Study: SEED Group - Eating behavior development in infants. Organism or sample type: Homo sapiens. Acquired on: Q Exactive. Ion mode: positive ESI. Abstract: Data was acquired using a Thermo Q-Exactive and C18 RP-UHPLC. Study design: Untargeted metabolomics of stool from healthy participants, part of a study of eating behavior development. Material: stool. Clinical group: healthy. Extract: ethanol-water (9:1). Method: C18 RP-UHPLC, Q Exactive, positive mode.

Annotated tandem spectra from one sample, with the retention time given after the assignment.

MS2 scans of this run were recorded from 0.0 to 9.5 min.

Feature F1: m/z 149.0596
WEAK	84.9597 95.0491 [C6H7O+ (C3H2O lost)] 125.9610 130.9662 55.0183 [C3H3O+ (C6H6O lost)] 149.0596 [C9H9O2+ precursor] 120.0235
STRONG	103.0542 [C8H7+ (CH2O2 lost)] 107.0491 [C7H7O+ (C2H2O lost)] 79.0543 [C6H7+ (C3H2O2 lost)] 97.0075 56.9652 122.0191 88.9526
Identity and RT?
The ion is C9H9O2+. tR 34 s.

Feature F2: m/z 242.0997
WEAK	89.0597 [C4H9O2+] 224.0896 [C9H15NNaO4+ (H2O lost)] 112.0369 [C3H7NNaO2+] 84.9598 90.0630 139.0515 70.0653 [C4H8N+] 197.1281 84.0808 [C5H10N+] 153.0522 [C6H10NaO3+ (C3H7NO2 lost)] 87.0440 [C4H7O2+] 91.0637 196.1270
STRONG	242.0994 [C9H17NNaO5+ precursor]
Annotation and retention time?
Ion C9H17NNaO5+, likely [M+Na]+ of C9H17NO5; structure open. tR 34 s.
Ranked candidates for C9H17NO5 [M+Na]+: pantothenic acid, CC(C)(CO)C(O)C(=O)NCCC(=O)O (0.28); other (0.72)

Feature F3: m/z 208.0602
WEAK	174.9848 84.9597 203.9382 112.0756 163.0583 190.0497 [C10H8NO3+ (H2O lost)] 185.9276 208.0598 [C10H10NO4+ precursor] 185.9691
STRONG	162.0549 [C9H8NO2+ (CH2O2 lost)] 184.9692
Which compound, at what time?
Ion C10H10NO4+, likely [M+H]+ of C10H9NO4; structure open. tR 75 s.
Ranked candidates for C10H9NO4 [M+H]+: 2-(6-hydroxy-2-oxo-1,3-dihydroindol-3-yl)acetic acid, O=C(O)CC1C(=O)Nc2cc(O)ccc21 (0.15); 2-(5-hydroxy-2-oxo-1,3-dihydroindol-3-yl)acetic acid, O=C(O)CC1C(=O)Nc2ccc(O)cc21 (in silico) (0.07); 2-(7-hydroxy-2-oxo-1,3-dihydroindol-3-yl)acetic acid, O=C(O)CC1C(=O)Nc2c(O)cccc21 (0.04); other (0.74)

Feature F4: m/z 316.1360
WEAK	143.0314 [C4H8NaO4+] 86.0965 [C5H12N+] 201.0604 154.0840 [C6H13NNaO2+] 236.1258 [C11H19NNaO3+ (CH4O4 lost)] 132.1019 [C6H14NO2+] 298.1252 [C12H21NNaO6+ (H2O lost)] 280.1146 202.0681 [C6H13NNaO5+] 226.0700 218.1152 84.0808 [C5H10N+]
STRONG	316.1357 [C12H23NNaO7+ precursor] 196.0943 [C8H15NNaO3+]
Identity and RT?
Ion C12H23NNaO7+, likely [M+Na]+ of C12H23NO7; structure open. tR 24 s.
Ranked candidates for C12H23NO7 [M+Na]+: CC(C)CC(NC(C=O)C(O)C(O)C(O)CO)C(=O)O (0.14); CCC(C)C(NC(C=O)C(O)C(O)C(O)CO)C(=O)O (in silico) (0.10); CC(C)CC(NC1OC(CO)C(O)C(O)C1O)C(=O)O (0.03); other (0.73)

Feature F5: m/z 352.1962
WEAK	86.0965 [C5H12N+] 113.0597 [C6H9O2+] 212.1285 84.0810 [C5H10N+] 97.0284 [C5H5O2+] 288.1802 [C14H26NO5+ (CH2O2 + H2O lost)] 143.0578 128.1069 [C7H14NO+] 81.0336 [C5H5O+] 267.1339 210.1125 132.1021 [C6H14NO2+]
STRONG	258.1332 [C12H20NO5+ (C3H10O3 lost)] 334.1858 [C15H28NO7+ (H2O lost)]
What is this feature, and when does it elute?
Ion C15H30NO8+, likely [M+H]+ of C15H29NO8; structure open. Class: Carboxylic acids and derivatives. tR 36 s.
